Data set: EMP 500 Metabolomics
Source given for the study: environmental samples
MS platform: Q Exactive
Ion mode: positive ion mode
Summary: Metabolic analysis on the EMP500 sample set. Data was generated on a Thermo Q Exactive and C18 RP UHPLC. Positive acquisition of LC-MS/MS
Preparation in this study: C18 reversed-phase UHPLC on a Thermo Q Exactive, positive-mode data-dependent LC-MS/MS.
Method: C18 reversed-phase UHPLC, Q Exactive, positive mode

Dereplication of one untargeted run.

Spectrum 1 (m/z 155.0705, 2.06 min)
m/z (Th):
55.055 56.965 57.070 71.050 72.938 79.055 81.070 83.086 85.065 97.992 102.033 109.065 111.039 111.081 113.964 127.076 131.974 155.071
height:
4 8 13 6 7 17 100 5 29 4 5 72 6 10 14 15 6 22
Composition C8H11O3+; not identified further. Possibly formed in the source. Estimated probability 1.00.
Annotated peaks: 55.055 C4H7+; 57.070 C4H9+; 71.050 C4H7O+; 79.055 C6H7+; 81.070 C6H9+; 83.086 C6H11+; 85.065 C5H9O+; 109.065 C7H9O+; 111.081 C7H11O+; 127.076 C7H11O2+; 155.071 precursor

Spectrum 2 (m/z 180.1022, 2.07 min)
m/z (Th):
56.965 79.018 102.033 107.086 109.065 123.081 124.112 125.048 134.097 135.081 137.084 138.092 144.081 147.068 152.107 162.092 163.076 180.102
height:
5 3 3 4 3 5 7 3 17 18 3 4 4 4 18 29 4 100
C10H14NO2+; most likely C10H13NO2 as [M+H]+. No structure assigned. Estimated probability 0.90.
Annotated peaks: 79.018 C5H3O+; 102.033 C7H4N+; 107.086 C8H11+; 109.065 C7H9O+; 123.081 C8H11O+; 124.112 C8H14N+; 125.048 C6H7NO2+•; 134.097 C9H12N+; 135.081 C9H11O+; 138.092 C8H12NO+; 144.081 C10H10N+; 147.068 C9H9NO+•; 152.107 C9H14NO+; 162.092 C10H12NO+; 163.076 C10H11O2+; 180.102 precursor

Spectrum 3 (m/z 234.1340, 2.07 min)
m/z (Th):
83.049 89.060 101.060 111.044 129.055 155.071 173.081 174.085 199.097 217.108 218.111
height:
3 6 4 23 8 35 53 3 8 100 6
Composition C10H20NO5+; not identified further. Estimated probability 1.00.
Annotated peaks: 89.060 C4H9O2+; 101.060 C5H9O2+; 111.044 C6H7O2+; 129.055 C6H9O3+; 155.071 C8H11O3+; 173.081 C8H13O4+; 199.097 C10H15O4+; 217.108 C10H17O5+

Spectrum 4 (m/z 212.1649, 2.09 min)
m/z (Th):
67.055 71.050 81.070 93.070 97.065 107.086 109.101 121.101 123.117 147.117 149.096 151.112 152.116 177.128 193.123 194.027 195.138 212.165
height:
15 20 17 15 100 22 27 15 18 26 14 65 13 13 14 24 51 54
Composition C12H22NO2+; not identified further. Estimated probability 0.99.
Annotated peaks: 67.055 C5H7+; 71.050 C4H7O+; 81.070 C6H9+; 93.070 C7H9+; 97.065 C6H9O+; 107.086 C8H11+; 109.101 C8H13+; 121.101 C9H13+; 123.117 C9H15+; 147.117 C11H15+; 149.096 C10H13O+; 151.112 C10H15O+; 177.128 C12H17O+; 195.138 C12H19O2+; 212.165 precursor

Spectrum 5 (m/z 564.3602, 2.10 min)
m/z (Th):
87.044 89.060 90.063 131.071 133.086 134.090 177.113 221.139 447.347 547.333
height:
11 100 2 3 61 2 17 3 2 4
[M+NH4]+, C24H50O13, OCCOCCOCCOCCOCCOCCOCCOCCOCCOCCOCCOCCO, dodecaethylene glycol [level 2]. Belongs to Organic oxygen compounds > Organooxygen compounds.
Annotated peaks: 87.044 C4H7O2+; 89.060 C4H9O2+ from *CCOCCO; 131.071 C6H11O3+; 133.086 C6H13O3+ from *CCOCCOCCO; 177.113 C8H17O4+ from *CCOCCOCCOCCO; 221.139 C10H21O5+ from *CCOCCOCCOCCOCCO; 547.333 C24H51O13+

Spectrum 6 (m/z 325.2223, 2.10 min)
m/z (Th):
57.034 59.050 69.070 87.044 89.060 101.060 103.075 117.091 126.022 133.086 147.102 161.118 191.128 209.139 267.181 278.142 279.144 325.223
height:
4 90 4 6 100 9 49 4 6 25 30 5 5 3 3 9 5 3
C15H33O7+; most likely C15H32O7 as [M+H]+. No structure assigned. Class: Organooxygen compounds. Estimated probability 0.98.
Annotated peaks: 57.034 C3H5O+; 59.050 C3H7O+; 87.044 C4H7O2+; 89.060 C4H9O2+; 101.060 C5H9O2+; 103.075 C5H11O2+; 117.091 C6H13O2+; 133.086 C6H13O3+; 147.102 C7H15O3+; 161.118 C8H17O3+; 191.128 C9H19O4+; 325.223 precursor
Possible structures for C15H32O7 [M+H]+ (probability): OCCCOCCCOCCCOCCOCCOCCO (in silico) (0.06); CCOCCOCCOCCOCCOCCOCCOC (0.05); COCCOCCCOCCOCCOCCOCCOC (in silico) (0.03); not listed (0.86)

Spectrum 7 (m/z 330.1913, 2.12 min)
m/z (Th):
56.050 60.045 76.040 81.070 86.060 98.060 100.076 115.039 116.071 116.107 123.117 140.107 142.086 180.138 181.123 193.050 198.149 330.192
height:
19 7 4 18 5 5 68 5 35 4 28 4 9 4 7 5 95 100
Composition C16H28NO6+; not identified further. Estimated probability 0.91.
Annotated peaks: 56.050 C3H6N+; 60.045 C2H6NO+; 76.040 C2H6NO2+; 81.070 C6H9+; 86.060 C4H8NO+; 98.060 C5H8NO+; 100.076 C5H10NO+; 115.039 C5H7O3+; 116.071 C5H10NO2+; 116.107 C6H14NO+; 123.117 C9H15+; 140.107 C8H14NO+; 142.086 C7H12NO2+; 180.138 C11H18NO+; 181.123 C11H17O2+; 198.149 C11H20NO2+; 330.192 precursor

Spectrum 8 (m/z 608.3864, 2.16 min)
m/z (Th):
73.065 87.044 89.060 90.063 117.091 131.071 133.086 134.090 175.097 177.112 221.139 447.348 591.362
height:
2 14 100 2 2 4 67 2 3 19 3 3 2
Level 3: C26H54O14 | [M+NH4]+ | HO-PEG13-OH or isomer | O(CCOCCOCCOCCOCCO)CCOCCOCCOCCOCCOCCOCCOCCO.
Annotated peaks: 73.065 C4H9O+; 87.044 C4H7O2+; 89.060 C4H9O2+; 117.091 C6H13O2+; 133.086 C6H13O3+; 177.112 C8H17O4+; 221.139 C10H21O5+

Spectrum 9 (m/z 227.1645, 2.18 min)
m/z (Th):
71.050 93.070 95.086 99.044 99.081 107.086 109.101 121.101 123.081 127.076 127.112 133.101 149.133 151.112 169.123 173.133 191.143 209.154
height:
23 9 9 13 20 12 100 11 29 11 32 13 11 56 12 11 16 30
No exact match. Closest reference: 7-methylidene-10-oxo-4-propan-2-ylundec-5-enoic acid, C=C(C=CC(CCC(=O)O)C(C)C)CCC(C)=O ([M+H]+ 253.1798), shifted by -26.0157 (-C2H2). Ion C13H23O3+, neutral C13H22O3. The scaffold is a hypothesis.
Annotated peaks: 71.050 C4H7O+; 93.070 C7H9+; 95.086 C7H11+; 99.044 C5H7O2+; 107.086 C8H11+; 109.101 C8H13+; 121.101 C9H13+; 123.081 C8H11O+; 127.076 C7H11O2+; 127.112 C8H15O+; 133.101 C10H13+; 149.133 C11H17+; 151.112 C10H15O+; 169.123 C10H17O2+; 173.133 C13H17+; 191.143 C13H19O+; 209.154 C13H21O2+

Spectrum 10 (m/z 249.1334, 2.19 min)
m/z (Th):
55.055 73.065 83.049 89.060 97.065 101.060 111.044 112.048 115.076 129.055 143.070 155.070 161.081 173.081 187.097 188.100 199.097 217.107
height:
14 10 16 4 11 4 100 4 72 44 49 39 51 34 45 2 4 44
C11H21O6+; most likely C11H20O6 as [M+H]+. No structure assigned. Estimated probability 0.99.
Annotated peaks: 55.055 C4H7+; 73.065 C4H9O+; 83.049 C5H7O+; 89.060 C4H9O2+; 97.065 C6H9O+; 111.044 C6H7O2+; 115.076 C6H11O2+; 129.055 C6H9O3+; 143.070 C7H11O3+; 155.070 C8H11O3+; 161.081 C7H13O4+; 173.081 C8H13O4+; 187.097 C9H15O4+; 199.097 C10H15O4+; 217.107 C10H17O5+
Possible structures for C11H20O6 [M+H]+ (probability): 6-O-[2-(2-hydroxyethoxy)ethyl] 1-O-methyl hexanedioate, COC(=O)CCCCC(=O)OCCOCCO (in silico) (0.13); O=C(O)CCCCCC(=O)OCCOCCO (in silico) (0.04); not listed (0.83)

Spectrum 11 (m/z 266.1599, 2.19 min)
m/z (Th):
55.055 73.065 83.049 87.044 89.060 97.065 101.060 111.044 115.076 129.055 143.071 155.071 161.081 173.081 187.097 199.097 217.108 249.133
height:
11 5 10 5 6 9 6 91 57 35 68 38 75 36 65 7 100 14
C11H24NO6+; most likely C11H20O6 as [M+NH4]+. No structure assigned. Estimated probability 1.00.
Annotated peaks: 55.055 C4H7+; 73.065 C4H9O+; 83.049 C5H7O+; 87.044 C4H7O2+; 89.060 C4H9O2+; 97.065 C6H9O+; 101.060 C5H9O2+; 111.044 C6H7O2+; 115.076 C6H11O2+; 129.055 C6H9O3+; 143.071 C7H11O3+; 155.071 C8H11O3+; 161.081 C7H13O4+; 173.081 C8H13O4+; 187.097 C9H15O4+; 199.097 C10H15O4+; 217.108 C10H17O5+; 249.133 C11H21O6+
Possible structures for C11H20O6 [M+NH4]+ (probability): 6-O-[2-(2-hydroxyethoxy)ethyl] 1-O-methyl hexanedioate, COC(=O)CCCCC(=O)OCCOCCO (in silico) (0.15); O=C(O)CCCCCC(=O)OCCOCCO (in silico) (0.03); not listed (0.82)

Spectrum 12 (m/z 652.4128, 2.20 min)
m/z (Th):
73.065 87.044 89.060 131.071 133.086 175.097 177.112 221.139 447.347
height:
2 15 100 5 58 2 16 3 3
Tentative: HO-PEG14-OH (C28H58O15, [M+NH4]+), OCCOCCOCCOCCOCCOCCOCCOCCOCCOCCOCCOCCOCCOCCO, or a close isomer.
Annotated peaks: 73.065 C4H9O+; 87.044 C4H7O2+; 89.060 C4H9O2+; 131.071 C6H11O3+; 133.086 C6H13O3+; 175.097 C8H15O4+; 177.112 C8H17O4+; 221.139 C10H21O5+

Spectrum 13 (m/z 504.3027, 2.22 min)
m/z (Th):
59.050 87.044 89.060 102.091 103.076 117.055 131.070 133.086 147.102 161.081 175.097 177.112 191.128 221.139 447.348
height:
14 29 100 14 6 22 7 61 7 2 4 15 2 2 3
C21H46NO12+; most likely C21H42O12 as [M+NH4]+. No structure assigned. Class: Carboxylic acids and derivatives. Estimated probability 0.95.
Annotated peaks: 59.050 C3H7O+; 87.044 C4H7O2+; 89.060 C4H9O2+; 103.076 C5H11O2+; 117.055 C5H9O3+; 131.070 C6H11O3+; 133.086 C6H13O3+; 147.102 C7H15O3+; 175.097 C8H15O4+; 177.112 C8H17O4+
Possible structures for C21H42O12 [M+NH4]+ (probability): O=C(O)CCOCCOCCOCCOCCOCCOCCOCCOCCOCCO (0.14); COC(=O)COCCOCCOCCOCCOCCOCCOCCOCCOCCO (0.07); not listed (0.79)

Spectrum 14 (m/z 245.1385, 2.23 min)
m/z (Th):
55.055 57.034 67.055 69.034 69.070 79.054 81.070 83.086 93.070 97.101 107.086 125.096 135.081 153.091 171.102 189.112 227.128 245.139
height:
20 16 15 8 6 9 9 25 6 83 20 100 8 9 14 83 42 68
Composition C12H21O5+; not identified further. Estimated probability 0.99.
Annotated peaks: 55.055 C4H7+; 57.034 C3H5O+; 67.055 C5H7+; 69.034 C4H5O+; 69.070 C5H9+; 79.054 C6H7+; 81.070 C6H9+; 83.086 C6H11+; 93.070 C7H9+; 97.101 C7H13+; 107.086 C8H11+; 125.096 C8H13O+; 135.081 C9H11O+; 153.091 C9H13O2+; 171.102 C9H15O3+; 189.112 C9H17O4+; 227.128 C12H19O4+; 245.139 precursor

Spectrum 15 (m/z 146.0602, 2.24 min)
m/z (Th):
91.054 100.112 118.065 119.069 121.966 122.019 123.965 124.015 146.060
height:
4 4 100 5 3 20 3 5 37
Composition C9H8NO+; not identified further. Class: Indoles and derivatives. Estimated probability 1.00.
Annotated peaks: 91.054 C7H7+; 118.065 C8H8N+; 146.060 precursor

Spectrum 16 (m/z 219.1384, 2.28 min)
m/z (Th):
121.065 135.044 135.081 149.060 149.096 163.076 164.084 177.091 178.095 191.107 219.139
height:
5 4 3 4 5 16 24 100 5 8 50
Composition C14H19O2+; not identified further. Estimated probability 0.99.
Annotated peaks: 121.065 C8H9O+; 149.096 C10H13O+; 163.076 C10H11O2+; 164.084 C10H12O2+•; 177.091 C11H13O2+; 191.107 C12H15O2+; 219.139 precursor

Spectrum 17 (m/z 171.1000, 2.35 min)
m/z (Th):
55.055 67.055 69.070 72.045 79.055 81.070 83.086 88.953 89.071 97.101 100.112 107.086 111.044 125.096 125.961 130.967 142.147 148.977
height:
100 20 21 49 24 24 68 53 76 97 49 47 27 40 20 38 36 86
Composition C9H15O3+; not identified further. Estimated probability 0.99.
Annotated peaks: 55.055 C4H7+; 67.055 C5H7+; 69.070 C5H9+; 79.055 C6H7+; 81.070 C6H9+; 83.086 C6H11+; 97.101 C7H13+; 107.086 C8H11+; 111.044 C6H7O2+; 125.096 C8H13O+

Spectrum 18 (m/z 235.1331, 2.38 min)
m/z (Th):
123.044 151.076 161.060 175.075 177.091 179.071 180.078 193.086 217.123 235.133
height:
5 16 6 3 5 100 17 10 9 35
Composition C14H19O3+; not identified further. Estimated probability 1.00.
Annotated peaks: 123.044 C7H7O2+; 151.076 C9H11O2+; 161.060 C10H9O2+; 177.091 C11H13O2+; 179.071 C10H11O3+; 180.078 C10H12O3+•; 193.086 C11H13O3+; 217.123 C14H17O2+; 235.133 precursor

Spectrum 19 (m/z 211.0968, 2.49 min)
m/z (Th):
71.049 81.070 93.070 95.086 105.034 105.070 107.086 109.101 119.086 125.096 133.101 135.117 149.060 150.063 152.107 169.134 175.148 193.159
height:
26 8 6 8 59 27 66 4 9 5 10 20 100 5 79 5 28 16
C11H15O4+; most likely C11H14O4 as [M+H]+. No structure assigned. Class: Benzene and substituted derivatives. Estimated probability 0.96.
Annotated peaks: 71.049 C4H7O+; 81.070 C6H9+; 93.070 C7H9+; 95.086 C7H11+; 105.034 C7H5O+; 105.070 C8H9+; 107.086 C8H11+; 109.101 C8H13+; 119.086 C9H11+; 125.096 C8H13O+; 133.101 C10H13+; 149.060 C9H9O2+
Possible structures for C11H14O4 [M+H]+ (probability): 2-(2-Hydroxyethoxy)ethyl benzoate, O=C(OCCOCCO)c1ccccc1 (0.37); not listed (0.63)

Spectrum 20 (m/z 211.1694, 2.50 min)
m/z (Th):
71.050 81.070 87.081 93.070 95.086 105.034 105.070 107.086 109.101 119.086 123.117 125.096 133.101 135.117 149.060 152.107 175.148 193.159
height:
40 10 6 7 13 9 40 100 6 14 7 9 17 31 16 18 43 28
C13H23O2+; most likely C13H22O2 as [M+H]+. No structure assigned. Estimated probability 0.90.
Annotated peaks: 71.050 C4H7O+; 81.070 C6H9+; 87.081 C5H11O+; 93.070 C7H9+; 95.086 C7H11+; 105.070 C8H9+; 107.086 C8H11+; 109.101 C8H13+; 123.117 C9H15+; 125.096 C8H13O+; 133.101 C10H13+; 135.117 C10H15+; 175.148 C13H19+; 193.159 C13H21O+
Possible structures for C13H22O2 [M+H]+ (probability): CC(=O)CCC=C(C)CCC(=O)C(C)C (in silico) (0.09); C=C1CCC(O)C(C)(C)C1CCC(C)=O (0.07); 4-(4-hydroxy-2,6,6-trimethylcyclohexen-1-yl)butan-2-one, CC(=O)CCC1=C(C)CC(O)CC1(C)C (0.04); not listed (0.80)

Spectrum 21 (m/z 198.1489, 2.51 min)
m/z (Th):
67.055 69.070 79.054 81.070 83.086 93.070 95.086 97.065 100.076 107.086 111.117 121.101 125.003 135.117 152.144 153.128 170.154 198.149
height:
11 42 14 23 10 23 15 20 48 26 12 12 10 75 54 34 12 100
Composition C11H20NO2+; not identified further. Estimated probability 1.00.
Annotated peaks: 67.055 C5H7+; 69.070 C5H9+; 79.054 C6H7+; 81.070 C6H9+; 83.086 C6H11+; 93.070 C7H9+; 95.086 C7H11+; 97.065 C6H9O+; 100.076 C5H10NO+; 107.086 C8H11+; 111.117 C8H15+; 121.101 C9H13+; 135.117 C10H15+; 152.144 C10H18N+; 153.128 C10H17O+; 170.154 C10H20NO+; 198.149 precursor

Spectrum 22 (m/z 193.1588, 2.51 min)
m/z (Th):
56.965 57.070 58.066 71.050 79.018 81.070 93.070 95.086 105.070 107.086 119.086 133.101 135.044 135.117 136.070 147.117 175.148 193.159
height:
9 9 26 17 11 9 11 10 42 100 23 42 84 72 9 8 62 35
Composition C13H21O+; not identified further. Estimated probability 1.00. Possibly an in-source product of 20.
Annotated peaks: 57.070 C4H9+; 71.050 C4H7O+; 79.018 C5H3O+; 81.070 C6H9+; 93.070 C7H9+; 95.086 C7H11+; 105.070 C8H9+; 107.086 C8H11+; 119.086 C9H11+; 133.101 C10H13+; 135.117 C10H15+; 147.117 C11H15+; 175.148 C13H19+; 193.159 precursor

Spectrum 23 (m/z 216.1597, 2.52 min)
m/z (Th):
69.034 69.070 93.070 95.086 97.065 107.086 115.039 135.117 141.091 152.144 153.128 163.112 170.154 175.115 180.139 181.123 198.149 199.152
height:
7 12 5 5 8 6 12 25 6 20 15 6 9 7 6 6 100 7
C11H22NO3+; most likely C11H21NO3 as [M+H]+. No structure assigned. Estimated probability 0.96.
Annotated peaks: 69.034 C4H5O+; 69.070 C5H9+; 93.070 C7H9+; 95.086 C7H11+; 97.065 C6H9O+; 107.086 C8H11+; 115.039 C5H7O3+; 135.117 C10H15+; 141.091 C8H13O2+; 152.144 C10H18N+; 153.128 C10H17O+; 163.112 C11H15O+; 170.154 C10H20NO+; 180.139 C11H18NO+; 181.123 C11H17O2+; 198.149 C11H20NO2+
Possible structures for C11H21NO3 [M+H]+ (probability): 11-amino-11-oxoundecanoic acid, NC(=O)CCCCCCCCCC(=O)O (in silico) (0.19); 11-amino-2-oxoundecanoic acid, NCCCCCCCCCC(=O)C(=O)O (0.03); not listed (0.78)

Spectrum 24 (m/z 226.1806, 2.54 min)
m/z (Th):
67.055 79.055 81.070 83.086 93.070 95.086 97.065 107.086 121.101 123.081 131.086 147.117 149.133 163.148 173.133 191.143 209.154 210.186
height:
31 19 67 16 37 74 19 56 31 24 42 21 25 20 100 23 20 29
Composition C13H24NO2+; not identified further. Estimated probability 1.00.
Annotated peaks: 67.055 C5H7+; 79.055 C6H7+; 81.070 C6H9+; 83.086 C6H11+; 93.070 C7H9+; 95.086 C7H11+; 97.065 C6H9O+; 107.086 C8H11+; 121.101 C9H13+; 123.081 C8H11O+; 131.086 C10H11+; 147.117 C11H15+; 149.133 C11H17+; 163.148 C12H19+; 173.133 C13H17+; 191.143 C13H19O+; 209.154 C13H21O2+

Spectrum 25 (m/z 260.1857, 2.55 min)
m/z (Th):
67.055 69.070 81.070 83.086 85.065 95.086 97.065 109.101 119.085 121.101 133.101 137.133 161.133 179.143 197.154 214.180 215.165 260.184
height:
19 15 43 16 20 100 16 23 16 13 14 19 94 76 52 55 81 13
Composition C13H26NO4+; not identified further. Estimated probability 0.99.
Annotated peaks: 67.055 C5H7+; 69.070 C5H9+; 81.070 C6H9+; 83.086 C6H11+; 85.065 C5H9O+; 95.086 C7H11+; 97.065 C6H9O+; 109.101 C8H13+; 119.085 C9H11+; 121.101 C9H13+; 133.101 C10H13+; 137.133 C10H17+; 161.133 C12H17+; 179.143 C12H19O+; 197.154 C12H21O2+; 214.180 C12H24NO2+; 215.165 C12H23O3+; 260.184 precursor

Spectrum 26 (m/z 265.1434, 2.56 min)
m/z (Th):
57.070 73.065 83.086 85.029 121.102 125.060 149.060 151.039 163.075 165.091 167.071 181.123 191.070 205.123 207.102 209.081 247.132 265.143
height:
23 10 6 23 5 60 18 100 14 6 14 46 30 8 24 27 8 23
Composition C15H21O4+; not identified further. Estimated probability 1.00.
Annotated peaks: 57.070 C4H9+; 73.065 C4H9O+; 83.086 C6H11+; 85.029 C4H5O2+; 121.102 C9H13+; 125.060 C7H9O2+; 149.060 C9H9O2+; 151.039 C8H7O3+; 163.075 C10H11O2+; 165.091 C10H13O2+; 167.071 C9H11O3+; 181.123 C11H17O2+; 191.070 C11H11O3+; 205.123 C13H17O2+; 207.102 C12H15O3+; 209.081 C11H13O4+; 247.132 C15H19O3+; 265.143 precursor

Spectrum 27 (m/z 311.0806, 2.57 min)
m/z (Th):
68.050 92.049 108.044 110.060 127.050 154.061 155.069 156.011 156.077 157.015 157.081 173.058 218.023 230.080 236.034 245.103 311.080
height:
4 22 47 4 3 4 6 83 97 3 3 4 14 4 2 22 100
[M+H]+ of Sulfadimethoxine (C12H14N4O4S); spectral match. COc1cc(NS(=O)(=O)c2ccc(N)cc2)nc(OC)n1 The isomer Sulfadoxine (COc1ncnc(NS(=O)(=O)c2ccc(N)cc2)c1OC) fits about as well.
Annotated peaks: 92.049 C6H6N+; 108.044 C6H6NO+; 110.060 C6H8NO+; 127.050 C5H7N2O2+; 154.061 C6H8N3O2+; 156.011 C6H6NO2S+; 156.077 C6H10N3O2+; 218.023 C6H8N3O4S+; 245.103 C12H13N4O2+; 311.080 precursor

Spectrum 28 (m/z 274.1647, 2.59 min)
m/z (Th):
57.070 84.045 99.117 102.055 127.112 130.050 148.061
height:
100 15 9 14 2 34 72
C13H24NO5+; most likely C13H23NO5 as [M+H]+. No structure assigned. Class: Carboxylic acids and derivatives. Estimated probability 1.00.
Annotated peaks: 57.070 C4H9+; 84.045 C4H6NO+; 99.117 C7H15+; 102.055 C4H8NO2+; 130.050 C5H8NO3+; 148.061 C5H10NO4+
Possible structures for C13H23NO5 [M+H]+ (probability): 2-(2-propylpentanoylamino)pentanedioic acid, CCCC(CCC)C(=O)NC(CCC(=O)O)C(=O)O (0.23); 2-(2-ethylhexanoylamino)pentanedioic acid, CCCCC(CC)C(=O)NC(CCC(=O)O)C(=O)O (0.06); Glu-C8:0, CCCCCCCC(=O)NC(CCC(=O)O)C(=O)O (0.04); not listed (0.67)

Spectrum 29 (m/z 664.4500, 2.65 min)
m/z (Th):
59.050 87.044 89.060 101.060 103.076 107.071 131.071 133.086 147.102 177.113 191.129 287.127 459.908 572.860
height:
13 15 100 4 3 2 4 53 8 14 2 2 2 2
C30H66NO14+; most likely C30H62O14 as [M+NH4]+. No structure assigned. Class: Organooxygen compounds. Estimated probability 0.97.
Annotated peaks: 59.050 C3H7O+; 87.044 C4H7O2+; 89.060 C4H9O2+; 101.060 C5H9O2+; 131.071 C6H11O3+; 133.086 C6H13O3+; 147.102 C7H15O3+; 177.113 C8H17O4+
